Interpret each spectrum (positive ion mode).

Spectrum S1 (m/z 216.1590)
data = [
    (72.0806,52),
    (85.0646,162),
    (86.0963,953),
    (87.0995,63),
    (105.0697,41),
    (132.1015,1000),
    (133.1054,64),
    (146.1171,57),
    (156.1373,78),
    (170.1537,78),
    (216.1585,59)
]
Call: Ion C11H22NO3+, likely [M+H]+ of C11H21NO3; structure open. Class: Carboxylic acids and derivatives. Confidence 0.99. It comes off at 7.4 min.
Annotated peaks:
- 216.1585 = precursor
- 170.1537 = C10H20NO+
- 156.1373 = C9H18NO+
- 146.1171 = C7H16NO2+
- 132.1015 = C6H14NO2+
- 105.0697 = C8H9+
- 86.0963 = C5H12N+
- 85.0646 = C5H9O+
- 72.0806 = C4H10N+
Structure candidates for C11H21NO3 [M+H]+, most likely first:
- 5% 4-methyl-2-(3-methylbutanoylamino)pentanoic acid, CC(C)CC(=O)NC(CC(C)C)C(=O)O (in silico)
- 5% 4-methyl-2-(2-methylbutanoylamino)pentanoic acid, CCC(C)C(=O)NC(CC(C)C)C(=O)O
- 90% none of these

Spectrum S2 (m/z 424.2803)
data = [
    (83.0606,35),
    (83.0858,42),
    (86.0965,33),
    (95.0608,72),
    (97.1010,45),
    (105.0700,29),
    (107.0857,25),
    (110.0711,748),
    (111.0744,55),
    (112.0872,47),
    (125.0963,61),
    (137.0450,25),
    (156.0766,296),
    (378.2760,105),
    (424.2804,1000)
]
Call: Ion C22H38N3O5+, likely [M+H]+ of C22H37N3O5; structure open. Class: Carboxylic acids and derivatives. Confidence 0.98. It comes off at 7.4 min.
Annotated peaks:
- 424.2804 = precursor
- 378.2760 = C21H36N3O3+
- 156.0766 = C6H10N3O2+
- 125.0963 = C8H13O+
- 112.0872 = C5H10N3+
- 110.0711 = C5H8N3+
- 97.1010 = C7H13+
- 95.0608 = C5H7N2+
- 86.0965 = C5H12N+
- 83.0858 = C6H11+
- 83.0606 = C4H7N2+
Structure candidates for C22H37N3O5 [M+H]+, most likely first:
- 13% O=C(O)CCCCCCCCCCCCCCC(=O)NC(Cc1cnc[nH]1)C(=O)O (in silico)
- 3% CCCCCCCC(=O)OCCCCCCCC(=O)NC(Cc1cnc[nH]1)C(=O)O (in silico)
- 84% none of these

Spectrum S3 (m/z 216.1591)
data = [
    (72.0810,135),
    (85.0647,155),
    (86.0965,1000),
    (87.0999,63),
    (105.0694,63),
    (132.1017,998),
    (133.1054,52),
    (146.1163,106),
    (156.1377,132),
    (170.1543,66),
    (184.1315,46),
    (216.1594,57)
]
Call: Ion C11H22NO3+, likely [M+H]+ of C11H21NO3; structure open. Class: Carboxylic acids and derivatives. Confidence 0.98. It comes off at 7.4 min.
Annotated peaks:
- 216.1594 = precursor
- 170.1543 = C10H20NO+
- 156.1377 = C9H18NO+
- 132.1017 = C6H14NO2+
- 105.0694 = C8H9+
- 86.0965 = C5H12N+
- 85.0647 = C5H9O+
- 72.0810 = C4H10N+
Structure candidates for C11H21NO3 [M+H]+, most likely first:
- 5% 4-methyl-2-(3-methylbutanoylamino)pentanoic acid, CC(C)CC(=O)NC(CC(C)C)C(=O)O (in silico)
- 5% 4-methyl-2-(2-methylbutanoylamino)pentanoic acid, CCC(C)C(=O)NC(CC(C)C)C(=O)O
- 90% none of these

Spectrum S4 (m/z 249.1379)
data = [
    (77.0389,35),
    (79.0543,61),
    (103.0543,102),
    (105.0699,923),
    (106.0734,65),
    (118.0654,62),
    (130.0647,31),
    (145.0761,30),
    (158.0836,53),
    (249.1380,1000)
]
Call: Ion formula C17H17N2+; adduct and structure open. Confidence 1.00. It comes off at 7.4 min.
Annotated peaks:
- 249.1380 = precursor
- 118.0654 = C8H8N+
- 105.0699 = C8H9+
- 103.0543 = C8H7+
- 79.0543 = C6H7+

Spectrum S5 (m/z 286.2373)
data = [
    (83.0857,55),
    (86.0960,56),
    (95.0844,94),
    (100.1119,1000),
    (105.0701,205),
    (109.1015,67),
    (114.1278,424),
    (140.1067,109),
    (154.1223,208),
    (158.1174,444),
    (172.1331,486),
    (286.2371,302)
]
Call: Ion formula C16H32NO3+; adduct and structure open. Confidence 0.97. It comes off at 7.5 min.
Annotated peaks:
- 286.2371 = precursor
- 172.1331 = C9H18NO2+
- 158.1174 = C8H16NO2+
- 154.1223 = C9H16NO+
- 140.1067 = C8H14NO+
- 114.1278 = C7H16N+
- 109.1015 = C8H13+
- 105.0701 = C8H9+
- 100.1119 = C6H14N+
- 86.0960 = C5H12N+
- 83.0857 = C6H11+

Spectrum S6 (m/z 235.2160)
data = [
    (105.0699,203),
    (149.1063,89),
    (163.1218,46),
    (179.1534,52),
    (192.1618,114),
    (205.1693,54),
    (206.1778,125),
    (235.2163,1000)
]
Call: Ion C15H27N2+, likely [M+H]+ of C15H26N2; structure open. Confidence 0.97. It comes off at 7.5 min.
Annotated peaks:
- 235.2163 = precursor
- 206.1778 = C13H22N2+•
- 205.1693 = C13H21N2+
- 192.1618 = C12H20N2+•
- 179.1534 = C11H19N2+
- 149.1063 = C9H13N2+
- 105.0699 = C8H9+

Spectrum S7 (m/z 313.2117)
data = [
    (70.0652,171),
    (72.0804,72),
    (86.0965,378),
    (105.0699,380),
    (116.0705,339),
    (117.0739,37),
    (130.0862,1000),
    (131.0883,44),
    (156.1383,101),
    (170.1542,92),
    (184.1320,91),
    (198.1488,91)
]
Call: Ion C16H29N2O4+, likely [M+H]+ of C16H28N2O4; structure open. Class: Carboxylic acids and derivatives. Confidence 0.99. It comes off at 7.5 min.
Annotated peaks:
- 198.1488 = C11H20NO2+
- 184.1320 = C10H18NO2+
- 170.1542 = C10H20NO+
- 156.1383 = C9H18NO+
- 130.0862 = C6H12NO2+
- 116.0705 = C5H10NO2+
- 105.0699 = C8H9+
- 86.0965 = C5H12N+
- 72.0804 = C4H10N+
- 70.0652 = C4H8N+

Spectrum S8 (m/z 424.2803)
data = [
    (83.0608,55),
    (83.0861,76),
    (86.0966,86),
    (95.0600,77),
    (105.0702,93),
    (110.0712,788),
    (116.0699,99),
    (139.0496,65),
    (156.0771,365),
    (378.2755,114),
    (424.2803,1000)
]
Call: Ion C22H38N3O5+, likely [M+H]+ of C22H37N3O5; structure open. Class: Carboxylic acids and derivatives. Confidence 0.95. It comes off at 7.6 min.
Annotated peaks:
- 424.2803 = precursor
- 378.2755 = C21H36N3O3+
- 156.0771 = C6H10N3O2+
- 139.0496 = C6H7N2O2+
- 116.0699 = C5H10NO2+
- 110.0712 = C5H8N3+
- 105.0702 = C8H9+
- 95.0600 = C5H7N2+
- 86.0966 = C5H12N+
- 83.0861 = C6H11+
- 83.0608 = C4H7N2+
Structure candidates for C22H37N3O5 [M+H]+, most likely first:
- 13% O=C(O)CCCCCCCCCCCCCCC(=O)NC(Cc1cnc[nH]1)C(=O)O (in silico)
- 3% CCCCCCCC(=O)OCCCCCCCC(=O)NC(Cc1cnc[nH]1)C(=O)O (in silico)
- 84% none of these

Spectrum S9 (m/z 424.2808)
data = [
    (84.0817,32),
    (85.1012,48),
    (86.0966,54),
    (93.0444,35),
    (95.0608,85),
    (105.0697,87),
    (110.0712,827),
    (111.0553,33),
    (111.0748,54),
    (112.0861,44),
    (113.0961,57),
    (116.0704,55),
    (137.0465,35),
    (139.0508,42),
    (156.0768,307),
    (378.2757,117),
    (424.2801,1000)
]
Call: Ion C22H38N3O5+, likely [M+H]+ of C22H37N3O5; structure open. Class: Carboxylic acids and derivatives. Confidence 0.95. It comes off at 7.7 min.
Annotated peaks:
- 424.2801 = precursor
- 378.2757 = C21H36N3O3+
- 156.0768 = C6H10N3O2+
- 139.0508 = C6H7N2O2+
- 116.0704 = C5H10NO2+
- 113.0961 = C7H13O+
- 112.0861 = C5H10N3+
- 111.0553 = C5H7N2O+
- 110.0712 = C5H8N3+
- 105.0697 = C8H9+
- 95.0608 = C5H7N2+
- 93.0444 = C5H5N2+
- 86.0966 = C5H12N+
- 85.1012 = C6H13+
Structure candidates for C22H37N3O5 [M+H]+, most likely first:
- 13% O=C(O)CCCCCCCCCCCCCCC(=O)NC(Cc1cnc[nH]1)C(=O)O (in silico)
- 3% CCCCCCCC(=O)OCCCCCCCC(=O)NC(Cc1cnc[nH]1)C(=O)O (in silico)
- 84% none of these

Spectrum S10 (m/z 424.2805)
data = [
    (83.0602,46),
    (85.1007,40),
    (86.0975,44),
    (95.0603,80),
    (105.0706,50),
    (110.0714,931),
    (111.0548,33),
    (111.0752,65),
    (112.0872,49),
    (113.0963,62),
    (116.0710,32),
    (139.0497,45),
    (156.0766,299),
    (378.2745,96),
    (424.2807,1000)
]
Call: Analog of *NC(Cc1ncc[nH]1)C(=O)O with * = one 15:1 acyl chain; mass difference +46.0055, +CH2O2. (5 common, 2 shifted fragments) That gives C22H37N3O5 ([M+H]+). The scaffold is a hypothesis. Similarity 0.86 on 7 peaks. It comes off at 7.7 min.
Annotated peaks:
- 424.2807 = precursor
- 378.2745 = C21H36N3O3+
- 156.0766 = C6H10N3O2+
- 139.0497 = C6H7N2O2+
- 112.0872 = C5H10N3+
- 110.0714 = C5H8N3+
- 95.0603 = C5H7N2+
- 83.0602 = C4H7N2+

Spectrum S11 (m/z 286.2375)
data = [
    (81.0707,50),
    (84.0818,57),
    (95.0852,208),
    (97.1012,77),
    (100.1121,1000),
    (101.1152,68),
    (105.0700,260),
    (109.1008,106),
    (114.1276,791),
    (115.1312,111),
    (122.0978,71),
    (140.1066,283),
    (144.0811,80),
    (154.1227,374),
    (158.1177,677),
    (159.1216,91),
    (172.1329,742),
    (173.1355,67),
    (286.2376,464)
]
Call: Ion C16H32NO3+, likely [M+H]+ of C16H31NO3; structure open. Confidence 0.72. It comes off at 7.7 min.
Annotated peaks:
- 286.2376 = precursor
- 172.1329 = C9H18NO2+
- 158.1177 = C8H16NO2+
- 154.1227 = C9H16NO+
- 140.1066 = C8H14NO+
- 114.1276 = C7H16N+
- 109.1008 = C8H13+
- 105.0700 = C8H9+
- 100.1121 = C6H14N+
- 97.1012 = C7H13+
- 95.0852 = C7H11+
- 81.0707 = C6H9+

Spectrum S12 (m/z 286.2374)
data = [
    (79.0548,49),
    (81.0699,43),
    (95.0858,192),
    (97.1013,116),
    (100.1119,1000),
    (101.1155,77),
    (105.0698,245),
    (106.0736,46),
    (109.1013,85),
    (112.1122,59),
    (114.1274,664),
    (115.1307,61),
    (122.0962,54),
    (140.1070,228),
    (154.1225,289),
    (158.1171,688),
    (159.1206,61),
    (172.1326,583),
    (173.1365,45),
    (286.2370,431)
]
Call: Ion C16H32NO3+, likely [M+H]+ of C16H31NO3; structure open. Confidence 0.72. It comes off at 7.7 min.
Annotated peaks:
- 286.2370 = precursor
- 172.1326 = C9H18NO2+
- 158.1171 = C8H16NO2+
- 154.1225 = C9H16NO+
- 140.1070 = C8H14NO+
- 122.0962 = C8H12N+
- 114.1274 = C7H16N+
- 112.1122 = C7H14N+
- 109.1013 = C8H13+
- 105.0698 = C8H9+
- 100.1119 = C6H14N+
- 97.1013 = C7H13+
- 95.0858 = C7H11+
- 81.0699 = C6H9+
- 79.0548 = C6H7+

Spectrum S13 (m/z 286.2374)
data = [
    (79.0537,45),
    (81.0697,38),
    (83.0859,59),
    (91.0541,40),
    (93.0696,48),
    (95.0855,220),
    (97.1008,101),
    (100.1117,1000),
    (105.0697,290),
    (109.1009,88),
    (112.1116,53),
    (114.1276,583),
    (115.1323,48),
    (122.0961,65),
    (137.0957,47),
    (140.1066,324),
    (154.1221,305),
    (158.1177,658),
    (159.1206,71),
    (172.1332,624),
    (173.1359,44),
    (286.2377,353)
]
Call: Ion C16H32NO3+, likely [M+H]+ of C16H31NO3; structure open. Confidence 0.72. It comes off at 7.7 min.
Annotated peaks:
- 286.2377 = precursor
- 172.1332 = C9H18NO2+
- 158.1177 = C8H16NO2+
- 154.1221 = C9H16NO+
- 140.1066 = C8H14NO+
- 137.0957 = C9H13O+
- 122.0961 = C8H12N+
- 114.1276 = C7H16N+
- 112.1116 = C7H14N+
- 109.1009 = C8H13+
- 105.0697 = C8H9+
- 100.1117 = C6H14N+
- 97.1008 = C7H13+
- 95.0855 = C7H11+
- 93.0696 = C7H9+
- 91.0541 = C7H7+
- 83.0859 = C6H11+
- 79.0537 = C6H7+

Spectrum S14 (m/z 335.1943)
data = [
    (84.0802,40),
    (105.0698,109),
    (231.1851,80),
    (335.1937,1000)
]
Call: Ion C16H28N2NaO4+, likely [M+Na]+ of C16H28N2O4; structure open. Class: Carboxylic acids and derivatives. Another ion of the same compound would help confirm this. Confidence 0.92. It comes off at 7.8 min.
Annotated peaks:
- 335.1937 = precursor
- 231.1851 = C15H23N2+
- 105.0698 = C8H9+
- 84.0802 = C5H10N+

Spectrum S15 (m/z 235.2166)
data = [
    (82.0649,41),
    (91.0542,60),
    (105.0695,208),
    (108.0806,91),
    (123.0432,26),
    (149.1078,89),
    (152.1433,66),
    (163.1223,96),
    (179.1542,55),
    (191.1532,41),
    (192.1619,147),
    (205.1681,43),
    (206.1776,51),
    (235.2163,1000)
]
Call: Ion C15H27N2+, likely [M+H]+ of C15H26N2; structure open. Confidence 0.96. It comes off at 7.8 min.
Annotated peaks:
- 235.2163 = precursor
- 206.1776 = C13H22N2+•
- 192.1619 = C12H20N2+•
- 191.1532 = C12H19N2+
- 179.1542 = C11H19N2+
- 163.1223 = C10H15N2+
- 152.1433 = C10H18N+
- 149.1078 = C9H13N2+
- 108.0806 = C7H10N+
- 105.0695 = C8H9+
- 91.0542 = C7H7+
- 82.0649 = C5H8N+

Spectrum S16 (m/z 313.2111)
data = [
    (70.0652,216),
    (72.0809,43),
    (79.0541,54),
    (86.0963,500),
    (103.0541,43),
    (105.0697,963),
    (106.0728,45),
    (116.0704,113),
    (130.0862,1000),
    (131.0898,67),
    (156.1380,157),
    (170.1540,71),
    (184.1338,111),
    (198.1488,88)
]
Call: Ion C16H29N2O4+, likely [M+H]+ of C16H28N2O4; structure open. Class: Carboxylic acids and derivatives. Confidence 0.99. It comes off at 7.8 min.
Annotated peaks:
- 198.1488 = C11H20NO2+
- 184.1338 = C10H18NO2+
- 170.1540 = C10H20NO+
- 156.1380 = C9H18NO+
- 130.0862 = C6H12NO2+
- 116.0704 = C5H10NO2+
- 105.0697 = C8H9+
- 103.0541 = C8H7+
- 86.0963 = C5H12N+
- 79.0541 = C6H7+
- 72.0809 = C4H10N+
- 70.0652 = C4H8N+

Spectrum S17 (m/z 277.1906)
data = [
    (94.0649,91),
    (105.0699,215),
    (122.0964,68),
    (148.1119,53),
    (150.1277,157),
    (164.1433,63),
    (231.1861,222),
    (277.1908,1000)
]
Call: Ion C16H25N2O2+, likely [M+H]+ of C16H24N2O2; structure open. Confidence 0.84. It comes off at 7.9 min.
Annotated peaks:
- 277.1908 = precursor
- 231.1861 = C15H23N2+
- 164.1433 = C11H18N+
- 150.1277 = C10H16N+
- 148.1119 = C10H14N+
- 122.0964 = C8H12N+
- 105.0699 = C8H9+
- 94.0649 = C6H8N+
Structure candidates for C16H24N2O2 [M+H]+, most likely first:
- 8% O=C(O)C1CCCC2C3CC(CN12)C1=CCCCN1C3 (in silico)
- 6% Cn1ccc2c1CC1(C(=O)O)CCCN1C2C(C)(C)C
- 86% none of these

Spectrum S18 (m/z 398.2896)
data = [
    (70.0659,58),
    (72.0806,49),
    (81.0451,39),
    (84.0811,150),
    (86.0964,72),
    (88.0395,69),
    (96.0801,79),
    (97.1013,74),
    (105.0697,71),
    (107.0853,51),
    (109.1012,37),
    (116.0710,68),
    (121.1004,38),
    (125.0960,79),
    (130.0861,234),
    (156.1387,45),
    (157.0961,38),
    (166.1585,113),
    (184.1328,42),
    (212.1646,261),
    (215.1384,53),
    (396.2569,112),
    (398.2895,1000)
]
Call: Ion formula C22H40NO5+; adduct and structure open. Confidence 0.98. It comes off at 7.9 min.
Annotated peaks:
- 398.2895 = precursor
- 212.1646 = C12H22NO2+
- 184.1328 = C10H18NO2+
- 166.1585 = C11H20N+
- 156.1387 = C9H18NO+
- 130.0861 = C6H12NO2+
- 125.0960 = C8H13O+
- 121.1004 = C9H13+
- 116.0710 = C5H10NO2+
- 109.1012 = C8H13+
- 107.0853 = C8H11+
- 105.0697 = C8H9+
- 97.1013 = C7H13+
- 96.0801 = C6H10N+
- 88.0395 = C3H6NO2+
- 86.0964 = C5H12N+
- 84.0811 = C5H10N+
- 72.0806 = C4H10N+
- 70.0659 = C4H8N+

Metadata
Organism: Pseudoalteromonas
Mass spectrometer: impact II
Preparation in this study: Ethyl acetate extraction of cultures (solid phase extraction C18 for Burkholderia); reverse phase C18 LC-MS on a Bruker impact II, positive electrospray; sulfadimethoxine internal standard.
This injection: extract: fresh (wet) material; material: bacterial culture from coral isolate
